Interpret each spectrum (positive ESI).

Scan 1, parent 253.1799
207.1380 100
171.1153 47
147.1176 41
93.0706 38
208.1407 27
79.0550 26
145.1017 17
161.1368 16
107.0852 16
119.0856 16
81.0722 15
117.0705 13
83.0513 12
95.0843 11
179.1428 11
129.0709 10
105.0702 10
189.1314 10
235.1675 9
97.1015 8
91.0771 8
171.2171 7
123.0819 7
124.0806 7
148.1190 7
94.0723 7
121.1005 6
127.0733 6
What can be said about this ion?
The ion is C15H25O3+. (p = 1.00). RT 7.1 min.
Annotated peaks: 79.0550: C6H7+ | 93.0706: C7H9+ | 95.0843: C7H11+ | 97.1015: C7H13+ | 105.0702: C8H9+ | 107.0852: C8H11+ | 117.0705: C9H9+ | 119.0856: C9H11+ | 121.1005: C9H13+ | 127.0733: C7H11O2+ | 129.0709: C10H9+ | 147.1176: C11H15+ | 171.1153: C13H15+ (C2H10O3 lost) | 179.1428: C12H19O+ (C3H6O2 lost) | 207.1380: C13H19O2+ (C2H6O lost) | 235.1675: C15H23O2+ (H2O lost)

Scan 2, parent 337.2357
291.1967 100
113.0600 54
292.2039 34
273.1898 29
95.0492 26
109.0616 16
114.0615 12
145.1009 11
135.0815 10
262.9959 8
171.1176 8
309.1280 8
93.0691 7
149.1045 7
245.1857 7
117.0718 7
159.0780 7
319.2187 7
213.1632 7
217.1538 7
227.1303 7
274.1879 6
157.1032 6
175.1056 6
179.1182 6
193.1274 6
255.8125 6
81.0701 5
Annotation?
The ion is C20H33O4+. (p = 0.95). RT 7.2 min.
Annotated peaks: 81.0701: C6H9+ | 93.0691: C7H9+ | 95.0492: C6H7O+ | 113.0600: C6H9O2+ | 135.0815: C9H11O+ | 145.1009: C11H13+ | 171.1176: C13H15+ | 291.1967: C18H27O3+ (C2H6O lost)

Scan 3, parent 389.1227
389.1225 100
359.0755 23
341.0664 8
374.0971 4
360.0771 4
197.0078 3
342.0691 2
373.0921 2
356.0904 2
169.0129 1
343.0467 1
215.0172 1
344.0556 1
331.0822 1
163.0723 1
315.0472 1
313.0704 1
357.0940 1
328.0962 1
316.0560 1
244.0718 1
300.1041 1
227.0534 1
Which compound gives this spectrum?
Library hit: 5-Demethylnobiletin; C20H20O8; [M+H]+; COc1ccc(-c2cc(=O)c3c(O)c(OC)c(OC)c(OC)c3o2)cc1OC. RT 6.1 min.
Annotated peaks: 169.0129: C7H5O5+ | 197.0078: C8H5O6+ | 215.0172: C8H7O7+ | 227.0534: C10H11O6+ | 313.0704: C17H13O6+ (C3H8O2 lost) | 331.0822: C17H15O7+ (C3H6O lost) | 341.0664: C18H13O7+ (C2H8O lost) | 359.0755: C18H15O8+ (C2H6 lost) | 373.0921: C19H17O8+ (CH4 lost) | 389.1225: precursor

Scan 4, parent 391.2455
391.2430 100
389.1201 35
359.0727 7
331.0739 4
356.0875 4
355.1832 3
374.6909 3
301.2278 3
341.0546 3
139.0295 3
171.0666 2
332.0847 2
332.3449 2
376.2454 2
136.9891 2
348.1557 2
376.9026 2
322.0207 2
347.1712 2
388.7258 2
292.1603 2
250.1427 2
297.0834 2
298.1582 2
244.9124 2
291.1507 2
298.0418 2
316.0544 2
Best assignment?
Unassigned. RT 6.3 min.

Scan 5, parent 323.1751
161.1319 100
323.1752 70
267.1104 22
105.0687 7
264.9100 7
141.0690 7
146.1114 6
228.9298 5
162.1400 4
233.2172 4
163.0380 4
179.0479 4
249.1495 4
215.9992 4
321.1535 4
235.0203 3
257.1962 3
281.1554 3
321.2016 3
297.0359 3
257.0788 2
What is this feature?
Likely formula C20H22N2O2 ([M+H]+, ion C20H23N2O2+). (p = 0.91). RT 6.7 min.
Annotated peaks: 105.0687: C8H9+ | 141.0690: C11H9+ | 161.1319: C12H17+ | 179.0479: C13H7O+ | 267.1104: C16H15N2O2+ (C4H8 lost) | 323.1752: precursor

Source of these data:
Species: Citrus sinensis
MS platform: maXis 4G
This injection: material: leaf; extract: ethanol (100%)
Project: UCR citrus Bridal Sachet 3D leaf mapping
